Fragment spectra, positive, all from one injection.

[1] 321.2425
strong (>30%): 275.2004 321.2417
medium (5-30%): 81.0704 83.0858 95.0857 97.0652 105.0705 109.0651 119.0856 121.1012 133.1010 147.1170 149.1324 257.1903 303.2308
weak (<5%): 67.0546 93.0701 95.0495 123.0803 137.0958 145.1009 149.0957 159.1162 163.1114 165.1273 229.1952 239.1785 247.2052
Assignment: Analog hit: FA 18:2;O3 | [M+H-2H2O]+ | delta +28.0313 | +C2H4. Ion formula C20H33O3+. Likely change: C2H4 more (chain two carbons longer, or two methyls). The formula is firmer than the structure. It comes off at 13.4 min.
Fragment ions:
321.2417 C20H33O3+ (precursor)
275.2004 C18H27O2+ (C2H6O lost)
257.1903 C18H25O+ (C2H8O2 lost)
247.2052 C17H27O+ (C3H6O2 lost)
229.1952 C17H25+ (C3H8O3 lost)
165.1273 C11H17O+
163.1114 C11H15O+
159.1162 C12H15+
149.1324 C11H17+
149.0957 C10H13O+
147.1170 C11H15+
145.1009 C11H13+
137.0958 C9H13O+
133.1010 C10H13+
123.0803 C8H11O+
121.1012 C9H13+
119.0856 C9H11+
109.0651 C7H9O+
105.0705 C8H9+
97.0652 C6H9O+
95.0857 C7H11+
95.0495 C6H7O+
93.0701 C7H9+
83.0858 C6H11+
81.0704 C6H9+
67.0546 C5H7+

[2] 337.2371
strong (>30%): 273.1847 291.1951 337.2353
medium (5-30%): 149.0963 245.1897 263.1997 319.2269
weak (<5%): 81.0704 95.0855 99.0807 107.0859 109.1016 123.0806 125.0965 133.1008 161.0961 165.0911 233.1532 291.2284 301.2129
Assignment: Not annotated. It comes off at 13.5 min.

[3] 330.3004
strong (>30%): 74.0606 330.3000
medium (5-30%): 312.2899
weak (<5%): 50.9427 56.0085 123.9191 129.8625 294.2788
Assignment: The ion is C19H40NO3+. Confidence 1.00. It comes off at 13.5 min.
Fragment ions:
330.3000 C19H40NO3+ (precursor)
312.2899 C19H38NO2+ (H2O lost)
294.2788 C19H36NO+ (2 H2O lost)
74.0606 C3H8NO+

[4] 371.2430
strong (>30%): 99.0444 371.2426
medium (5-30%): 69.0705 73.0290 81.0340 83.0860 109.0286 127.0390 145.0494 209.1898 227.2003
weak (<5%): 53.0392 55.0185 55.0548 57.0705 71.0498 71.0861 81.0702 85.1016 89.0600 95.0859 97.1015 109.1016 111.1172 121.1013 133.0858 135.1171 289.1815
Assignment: Level 4: C20H34O6 | [M+H]+. It comes off at 13.5 min.
Fragment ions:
371.2426 C20H35O6+ (precursor)
227.2003 C14H27O2+
209.1898 C14H25O+
145.0494 C6H9O4+
135.1171 C10H15+
127.0390 C6H7O3+
121.1013 C9H13+
111.1172 C8H15+
109.1016 C8H13+
109.0286 C6H5O2+
99.0444 C5H7O2+
97.1015 C7H13+
95.0859 C7H11+
89.0600 C4H9O2+
83.0860 C6H11+
81.0340 C5H5O+
73.0290 C3H5O2+
71.0498 C4H7O+
69.0705 C5H9+
57.0705 C4H9+
55.0185 C3H3O+

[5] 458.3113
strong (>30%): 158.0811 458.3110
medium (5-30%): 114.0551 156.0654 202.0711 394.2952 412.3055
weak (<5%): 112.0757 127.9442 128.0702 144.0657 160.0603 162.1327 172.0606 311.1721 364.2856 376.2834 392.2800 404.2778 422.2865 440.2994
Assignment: The ion is C24H44NO7+. Confidence 0.98. It comes off at 13.6 min.
Fragment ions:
458.3110 C24H44NO7+ (precursor)
412.3055 C23H42NO5+ (CH2O2 lost)
394.2952 C23H40NO4+ (CH2O2 + H2O lost)
392.2800 C23H38NO4+ (CH6O3 lost)
364.2856 C22H38NO3+ (C2H6O4 lost)
202.0711 C8H12NO5+
172.0606 C7H10NO4+
160.0603 C6H10NO4+
158.0811 C7H12NO3+
156.0654 C7H10NO3+
114.0551 C5H8NO2+
112.0757 C6H10NO+

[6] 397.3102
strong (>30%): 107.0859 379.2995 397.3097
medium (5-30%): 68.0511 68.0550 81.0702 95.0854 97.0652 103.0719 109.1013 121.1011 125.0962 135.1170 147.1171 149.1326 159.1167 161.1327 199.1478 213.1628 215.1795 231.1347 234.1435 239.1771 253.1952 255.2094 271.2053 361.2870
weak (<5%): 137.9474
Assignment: The ion is C27H41O2+. Class: Steroids and steroid derivatives. Confidence 1.00. It comes off at 13.7 min.
Fragment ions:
397.3097 C27H41O2+ (precursor)
379.2995 C27H39O+ (H2O lost)
271.2053 C19H27O+
253.1952 C19H25+
215.1795 C16H23+
199.1478 C15H19+
161.1327 C12H17+
159.1167 C12H15+
149.1326 C11H17+
147.1171 C11H15+
135.1170 C10H15+
125.0962 C8H13O+
121.1011 C9H13+
109.1013 C8H13+
107.0859 C8H11+
97.0652 C6H9O+
95.0854 C7H11+
81.0702 C6H9+

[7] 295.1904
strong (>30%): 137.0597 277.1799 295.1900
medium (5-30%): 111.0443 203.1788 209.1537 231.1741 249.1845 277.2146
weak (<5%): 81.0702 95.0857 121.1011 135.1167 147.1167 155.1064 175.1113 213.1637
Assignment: C17H27O4+; most likely C17H26O4 as [M+H]+. No structure assigned. Confidence 0.82. It comes off at 13.9 min.
Fragment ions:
295.1900 C17H27O4+ (precursor)
277.1799 C17H25O3+ (H2O lost)
249.1845 C16H25O2+ (CH2O2 lost)
231.1741 C16H23O+ (CH2O2 + H2O lost)
209.1537 C13H21O2+ (C4H6O2 lost)
203.1788 C15H23+ (C2H4O4 lost)
137.0597 C8H9O2+
111.0443 C6H7O2+
81.0702 C6H9+

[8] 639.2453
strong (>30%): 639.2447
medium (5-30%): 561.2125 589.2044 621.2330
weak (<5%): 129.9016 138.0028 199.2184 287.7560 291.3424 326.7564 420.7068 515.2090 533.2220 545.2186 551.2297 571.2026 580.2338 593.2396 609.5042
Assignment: C35H35N4O8+; most likely C35H34N4O8 as [M+H]+. No structure assigned. Confidence 0.93. It comes off at 14.0 min.
Fragment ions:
639.2447 C35H35N4O8+ (precursor)
593.2396 C34H33N4O6+ (CH2O2 lost)
561.2125 C33H29N4O5+ (C2H6O3 lost)
551.2297 C32H31N4O5+ (C3H4O3 lost)
515.2090 C32H27N4O3+
138.0028 C2H4NO6+

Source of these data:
Species: Solanum
Mass spectrometer: Q Exactive Plus
Preparation in this study: Herbarium plant material extracted; LC-MS/MS on Q Exactive Plus in positive mode.
Study design: Herbarium leaf specimens from 15 Solanum species were profiled by untargeted LC-MS/MS. The design is a survey of species chemistry, with no treatment groups.
Sample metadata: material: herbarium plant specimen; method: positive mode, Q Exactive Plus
Title: RFA Herbarium Solanum samples 2018
Accession: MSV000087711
